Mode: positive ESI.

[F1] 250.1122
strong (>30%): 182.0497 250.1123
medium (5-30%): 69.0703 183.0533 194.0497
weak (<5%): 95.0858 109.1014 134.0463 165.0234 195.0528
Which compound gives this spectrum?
Ion formula C11H16N5S+; adduct and structure open. (p = 1.00). Elutes at 218 s.
Peak assignments: 69.0703 C5H9+; 182.0497 C6H8N5S+ (loss of C5H8); 194.0497 C7H8N5S+ (loss of C4H8); 250.1123 C11H16N5S+ precursor

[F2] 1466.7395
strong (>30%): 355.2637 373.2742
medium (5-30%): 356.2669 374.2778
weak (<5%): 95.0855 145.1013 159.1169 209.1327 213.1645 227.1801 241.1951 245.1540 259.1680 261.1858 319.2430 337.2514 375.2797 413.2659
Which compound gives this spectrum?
Not annotated. Elutes at 223 s.

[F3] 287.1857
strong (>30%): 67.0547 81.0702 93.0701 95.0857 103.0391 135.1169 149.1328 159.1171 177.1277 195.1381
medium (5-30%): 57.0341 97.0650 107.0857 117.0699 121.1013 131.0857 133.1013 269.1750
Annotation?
Ion formula C15H27O5+; adduct and structure open. (p = 0.97). Elutes at 224 s.
Peak assignments: 57.0341 C3H5O+; 67.0547 C5H7+; 81.0702 C6H9+; 93.0701 C7H9+; 95.0857 C7H11+; 97.0650 C6H9O+; 103.0391 C4H7O3+; 107.0857 C8H11+; 117.0699 C9H9+; 131.0857 C10H11+; 135.1169 C10H15+; 149.1328 C11H17+; 159.1171 C12H15+; 177.1277 C12H17O+; 195.1381 C12H19O2+ (loss of C3H8O3); 269.1750 C15H25O4+ (loss of H2O)

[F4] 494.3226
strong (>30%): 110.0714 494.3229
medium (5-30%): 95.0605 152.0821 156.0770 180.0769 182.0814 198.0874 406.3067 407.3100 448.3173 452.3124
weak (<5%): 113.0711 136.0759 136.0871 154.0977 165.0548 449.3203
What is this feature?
Likely formula C26H43N3O6 ([M+H]+, ion C26H44N3O6+). Likely class: Carboxylic acids and derivatives. (p = 0.93). Elutes at 224 s.
Peak assignments: 95.0605 C5H7N2+; 110.0714 C5H8N3+; 113.0711 C5H9N2O+; 136.0759 C8H10NO+; 136.0871 C7H10N3+; 152.0821 C7H10N3O+; 154.0977 C7H12N3O+; 156.0770 C6H10N3O2+; 165.0548 C9H9O3+; 180.0769 C8H10N3O2+; 182.0814 C9H12NO3+; 198.0874 C8H12N3O3+; 406.3067 C23H40N3O3+ (loss of C3H4O3); 448.3173 C25H42N3O4+ (loss of CH2O2); 452.3124 C24H42N3O5+ (loss of C2H2O); 494.3229 C26H44N3O6+ precursor
Chance of each structure for C26H43N3O6 [M+H]+: CC(=O)N(C(=O)CCCCCCCCCCCCCCCCC(=O)O)C(Cc1cnc[nH]1)C(=O)O (in silico), p=0.17; something else, p=0.83

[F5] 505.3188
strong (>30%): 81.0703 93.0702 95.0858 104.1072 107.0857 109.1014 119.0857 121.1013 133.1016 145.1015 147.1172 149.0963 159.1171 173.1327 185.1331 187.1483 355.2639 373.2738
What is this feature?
Ion formula C29H45O7+; adduct and structure open. (p = 0.99). Elutes at 234 s.
Peak assignments: 81.0703 C6H9+; 93.0702 C7H9+; 95.0858 C7H11+; 107.0857 C8H11+; 109.1014 C8H13+; 119.0857 C9H11+; 145.1015 C11H13+; 147.1172 C11H15+; 149.0963 C10H13O+; 159.1171 C12H15+; 173.1327 C13H17+; 185.1331 C14H17+; 187.1483 C14H19+; 355.2639 C24H35O2+; 373.2738 C24H37O3+

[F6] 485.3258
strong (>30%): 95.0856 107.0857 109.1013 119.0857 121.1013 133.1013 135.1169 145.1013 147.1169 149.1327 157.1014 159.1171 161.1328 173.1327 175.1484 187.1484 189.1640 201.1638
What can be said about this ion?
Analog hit: 3-O-Acetyl-16alpha-hydroxytrametenolic acid | CC(=O)OC1CCC2(C)C3=C(CCC2C1(C)C)C1(C)CC(O)C(C(CCC=C(C)C)C(=O)O)C1(C)CC3 | [M+H]+ | delta -30.0470 | -C2H6. Formula C30H44O5, [M+H]+. The formula is firmer than the structure. Elutes at 239 s.
Peak assignments: 95.0856 C7H11+; 107.0857 C8H11+; 109.1013 C8H13+; 119.0857 C9H11+; 135.1169 C10H15+; 145.1013 C11H13+; 147.1169 C11H15+; 149.1327 C11H17+; 157.1014 C12H13+; 159.1171 C12H15+; 161.1328 C12H17+; 173.1327 C13H17+; 175.1484 C13H19+; 187.1484 C14H19+; 189.1640 C14H21+; 201.1638 C15H21+

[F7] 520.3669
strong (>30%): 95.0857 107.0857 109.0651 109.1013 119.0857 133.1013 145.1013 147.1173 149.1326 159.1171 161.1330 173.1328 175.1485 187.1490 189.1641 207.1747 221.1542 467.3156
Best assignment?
Likely formula C30H46O6 ([M+NH4]+, ion C30H50NO6+). Likely class: Prenol lipids. (p = 0.98). Elutes at 240 s.
Peak assignments: 95.0857 C7H11+; 107.0857 C8H11+; 109.0651 C7H9O+; 109.1013 C8H13+; 119.0857 C9H11+; 145.1013 C11H13+; 147.1173 C11H15+; 149.1326 C11H17+; 159.1171 C12H15+; 161.1330 C12H17+; 173.1328 C13H17+; 175.1485 C13H19+; 187.1490 C14H19+; 189.1641 C14H21+; 207.1747 C14H23O+; 221.1542 C14H21O2+; 467.3156 C30H43O4+ (loss of 2 H2O + NH3)
Chance of each structure for C30H46O6 [M+NH4]+: ilexgeninA, CC1CCC2(C(=O)O)CCC3(C)C(=CCC4C5(C)CCC(O)C(C)(C(=O)O)C5CCC43C)C2C1(C)O, p=0.11; 1-Hydroxy-2-oxopomolic acid, CC1CCC2(C(=O)O)CCC3(C)C(=CCC4C5(C)C(O)C(=O)C(O)C(C)(C)C5CCC43C)C2C1(C)O, p=0.07; something else, p=0.82

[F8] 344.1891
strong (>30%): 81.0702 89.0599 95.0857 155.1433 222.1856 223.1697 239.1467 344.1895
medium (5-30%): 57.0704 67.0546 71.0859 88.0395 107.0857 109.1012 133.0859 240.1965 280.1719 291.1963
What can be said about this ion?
Likely formula C17H29NO4S ([M+H]+, ion C17H30NO4S+). Likely class: Carboxylic acids and derivatives. (p = 0.75). Elutes at 249 s.
Peak assignments: 57.0704 C4H9+; 67.0546 C5H7+; 71.0859 C5H11+; 81.0702 C6H9+; 88.0395 C3H6NO2+; 95.0857 C7H11+; 107.0857 C8H11+; 109.1012 C8H13+; 155.1433 C10H19O+; 222.1856 C14H24NO+; 223.1697 C14H23O2+; 239.1467 C14H23OS+; 240.1965 C14H26NO2+; 280.1719 C16H26NOS+ (loss of CH2O2 + H2O); 344.1895 C17H30NO4S+ precursor

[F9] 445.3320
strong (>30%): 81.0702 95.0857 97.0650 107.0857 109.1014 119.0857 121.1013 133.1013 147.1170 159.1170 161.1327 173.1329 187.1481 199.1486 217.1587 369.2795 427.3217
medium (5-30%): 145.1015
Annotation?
Level 3: related to the [M+H]+ ion of Alisol B 23-acetate, CC(=O)OC(CC(C)C1=C2CC(O)C3C4(C)CCC(=O)C(C)(C)C4CCC3(C)C2(C)CC1)C1OC1(C)C, with -C4H6O (-70.0419 Da). That gives C28H44O4 ([M+H]+). The link is tentative. Elutes at 252 s.
Peak assignments: 81.0702 C6H9+; 95.0857 C7H11+; 97.0650 C6H9O+; 107.0857 C8H11+; 109.1014 C8H13+; 119.0857 C9H11+; 145.1015 C11H13+; 147.1170 C11H15+; 159.1170 C12H15+; 161.1327 C12H17+; 173.1329 C13H17+; 187.1481 C14H19+; 199.1486 C15H19+; 217.1587 C15H21O+

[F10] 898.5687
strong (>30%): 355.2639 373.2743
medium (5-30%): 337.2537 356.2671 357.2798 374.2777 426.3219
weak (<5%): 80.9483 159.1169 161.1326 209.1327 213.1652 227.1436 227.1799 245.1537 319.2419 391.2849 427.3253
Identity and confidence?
Unknown. Elutes at 258 s.

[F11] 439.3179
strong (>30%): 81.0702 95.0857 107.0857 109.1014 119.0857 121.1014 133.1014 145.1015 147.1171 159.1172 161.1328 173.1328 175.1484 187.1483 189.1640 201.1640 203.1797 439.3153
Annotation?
Ion formula C29H43O3+; adduct and structure open. (p = 1.00). Elutes at 263 s.
Peak assignments: 81.0702 C6H9+; 95.0857 C7H11+; 107.0857 C8H11+; 109.1014 C8H13+; 119.0857 C9H11+; 145.1015 C11H13+; 147.1171 C11H15+; 159.1172 C12H15+; 161.1328 C12H17+; 173.1328 C13H17+; 175.1484 C13H19+; 187.1483 C14H19+; 189.1640 C14H21+; 201.1640 C15H21+; 203.1797 C15H23+

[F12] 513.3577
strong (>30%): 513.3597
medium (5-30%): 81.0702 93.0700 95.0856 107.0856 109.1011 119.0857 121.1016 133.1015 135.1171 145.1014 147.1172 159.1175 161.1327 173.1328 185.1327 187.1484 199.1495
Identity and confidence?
Ion formula C32H49O5+; adduct and structure open. (p = 1.00). Elutes at 265 s.
Peak assignments: 81.0702 C6H9+; 93.0700 C7H9+; 95.0856 C7H11+; 107.0856 C8H11+; 109.1011 C8H13+; 119.0857 C9H11+; 135.1171 C10H15+; 145.1014 C11H13+; 147.1172 C11H15+; 159.1175 C12H15+; 161.1327 C12H17+; 173.1328 C13H17+; 185.1327 C14H17+; 187.1484 C14H19+; 199.1495 C15H19+; 513.3597 C32H49O5+ precursor

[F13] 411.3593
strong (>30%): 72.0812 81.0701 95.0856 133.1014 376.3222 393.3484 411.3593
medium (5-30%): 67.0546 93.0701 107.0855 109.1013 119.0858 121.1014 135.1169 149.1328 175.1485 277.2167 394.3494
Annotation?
Ion formula probably C24H47N2O3+. (p = 0.54). Elutes at 270 s.
Peak assignments: 67.0546 C5H7+; 72.0812 C4H10N+; 81.0701 C6H9+; 93.0701 C7H9+; 95.0856 C7H11+; 107.0855 C8H11+; 109.1013 C8H13+; 119.0858 C9H11+; 135.1169 C10H15+; 149.1328 C11H17+; 175.1485 C13H19+; 376.3222 C24H42NO2+ (loss of H2O + NH3); 393.3484 C24H45N2O2+ (loss of H2O); 411.3593 C24H47N2O3+ precursor

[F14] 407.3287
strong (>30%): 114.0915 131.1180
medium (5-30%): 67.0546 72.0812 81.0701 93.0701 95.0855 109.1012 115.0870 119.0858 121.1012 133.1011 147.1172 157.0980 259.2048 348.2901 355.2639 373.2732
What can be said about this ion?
Ion formula C24H43N2O3+; adduct and structure open. (p = 0.92). Elutes at 275 s.
Peak assignments: 67.0546 C5H7+; 72.0812 C4H10N+; 81.0701 C6H9+; 93.0701 C7H9+; 95.0855 C7H11+; 109.1012 C8H13+; 114.0915 C6H12NO+; 115.0870 C5H11N2O+; 119.0858 C9H11+; 131.1180 C6H15N2O+; 147.1172 C11H15+; 157.0980 C7H13N2O2+; 259.2048 C18H27O+; 348.2901 C22H38NO2+ (loss of C2H5NO)

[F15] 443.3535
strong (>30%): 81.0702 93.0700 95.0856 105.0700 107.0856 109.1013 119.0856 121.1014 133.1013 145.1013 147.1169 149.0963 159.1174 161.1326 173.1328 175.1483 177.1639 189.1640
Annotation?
Ion formula C29H47O3+; adduct and structure open. (p = 0.99). Elutes at 275 s.
Peak assignments: 81.0702 C6H9+; 93.0700 C7H9+; 95.0856 C7H11+; 105.0700 C8H9+; 107.0856 C8H11+; 109.1013 C8H13+; 119.0856 C9H11+; 145.1013 C11H13+; 147.1169 C11H15+; 149.0963 C10H13O+; 159.1174 C12H15+; 161.1326 C12H17+; 173.1328 C13H17+; 175.1483 C13H19+; 177.1639 C13H21+; 189.1640 C14H21+

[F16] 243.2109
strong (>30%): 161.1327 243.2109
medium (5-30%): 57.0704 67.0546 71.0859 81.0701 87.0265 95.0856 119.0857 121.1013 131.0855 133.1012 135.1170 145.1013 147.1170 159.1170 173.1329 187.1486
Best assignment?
Ion formula C18H27+; adduct and structure open. (p = 0.98). Elutes at 280 s.
Peak assignments: 57.0704 C4H9+; 67.0546 C5H7+; 71.0859 C5H11+; 81.0701 C6H9+; 95.0856 C7H11+; 119.0857 C9H11+; 131.0855 C10H11+; 135.1170 C10H15+; 145.1013 C11H13+ (loss of C7H14); 147.1170 C11H15+ (loss of C7H12); 159.1170 C12H15+ (loss of C6H12); 161.1327 C12H17+ (loss of C6H10); 173.1329 C13H17+ (loss of C5H10); 187.1486 C14H19+ (loss of C4H8); 243.2109 C18H27+ precursor

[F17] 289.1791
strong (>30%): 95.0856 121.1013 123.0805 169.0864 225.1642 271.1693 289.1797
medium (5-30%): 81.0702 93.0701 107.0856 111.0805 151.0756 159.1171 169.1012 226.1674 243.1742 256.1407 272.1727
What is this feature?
Ion formula C18H25O3+; adduct and structure open. (p = 0.99). Elutes at 282 s.
Peak assignments: 81.0702 C6H9+; 93.0701 C7H9+; 95.0856 C7H11+; 107.0856 C8H11+; 111.0805 C7H11O+; 123.0805 C8H11O+; 151.0756 C9H11O2+; 159.1171 C12H15+; 169.0864 C9H13O3+; 169.1012 C13H13+; 225.1642 C17H21+ (loss of CH2O2 + H2O); 243.1742 C17H23O+ (loss of CH2O2); 271.1693 C18H23O2+ (loss of H2O); 289.1797 C18H25O3+ precursor

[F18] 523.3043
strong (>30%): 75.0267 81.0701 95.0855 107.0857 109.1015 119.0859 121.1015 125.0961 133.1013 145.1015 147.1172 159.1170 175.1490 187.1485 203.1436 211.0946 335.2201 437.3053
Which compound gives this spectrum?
Likely formula C30H44O6 ([M+Na]+, ion C30H44NaO6+). This ion alone may not settle the call. (p = 0.91). Elutes at 283 s.
Peak assignments: 81.0701 C6H9+; 95.0855 C7H11+; 107.0857 C8H11+; 109.1015 C8H13+; 119.0859 C9H11+; 125.0961 C8H13O+; 145.1015 C11H13+; 147.1172 C11H15+; 159.1170 C12H15+; 175.1490 C13H19+; 187.1485 C14H19+; 203.1436 C14H19O+; 211.0946 C9H16NaO4+; 335.2201 C18H32NaO4+

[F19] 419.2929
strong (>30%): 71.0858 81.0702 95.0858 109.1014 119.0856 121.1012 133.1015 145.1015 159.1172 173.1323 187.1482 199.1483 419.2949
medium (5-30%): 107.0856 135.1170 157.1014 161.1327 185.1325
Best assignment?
Ion formula C29H39O2+; adduct and structure open. (p = 0.91). Elutes at 283 s.
Peak assignments: 71.0858 C5H11+; 81.0702 C6H9+; 95.0858 C7H11+; 107.0856 C8H11+; 109.1014 C8H13+; 119.0856 C9H11+; 135.1170 C10H15+; 145.1015 C11H13+; 157.1014 C12H13+; 159.1172 C12H15+; 161.1327 C12H17+; 173.1323 C13H17+; 185.1325 C14H17+; 187.1482 C14H19+; 199.1483 C15H19+; 419.2949 C29H39O2+ precursor

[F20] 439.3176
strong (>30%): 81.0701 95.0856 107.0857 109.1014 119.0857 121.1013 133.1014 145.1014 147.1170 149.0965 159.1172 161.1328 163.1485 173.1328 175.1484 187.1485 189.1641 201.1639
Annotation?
Ion formula C29H43O3+; adduct and structure open. (p = 1.00). Elutes at 285 s.
Peak assignments: 81.0701 C6H9+; 95.0856 C7H11+; 107.0857 C8H11+; 109.1014 C8H13+; 119.0857 C9H11+; 145.1014 C11H13+; 147.1170 C11H15+; 149.0965 C10H13O+; 159.1172 C12H15+; 161.1328 C12H17+; 163.1485 C12H19+; 173.1328 C13H17+; 175.1484 C13H19+; 187.1485 C14H19+; 189.1641 C14H21+; 201.1639 C15H21+

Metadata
Organism: Mus musculus
MS platform: Q Exactive
Sample: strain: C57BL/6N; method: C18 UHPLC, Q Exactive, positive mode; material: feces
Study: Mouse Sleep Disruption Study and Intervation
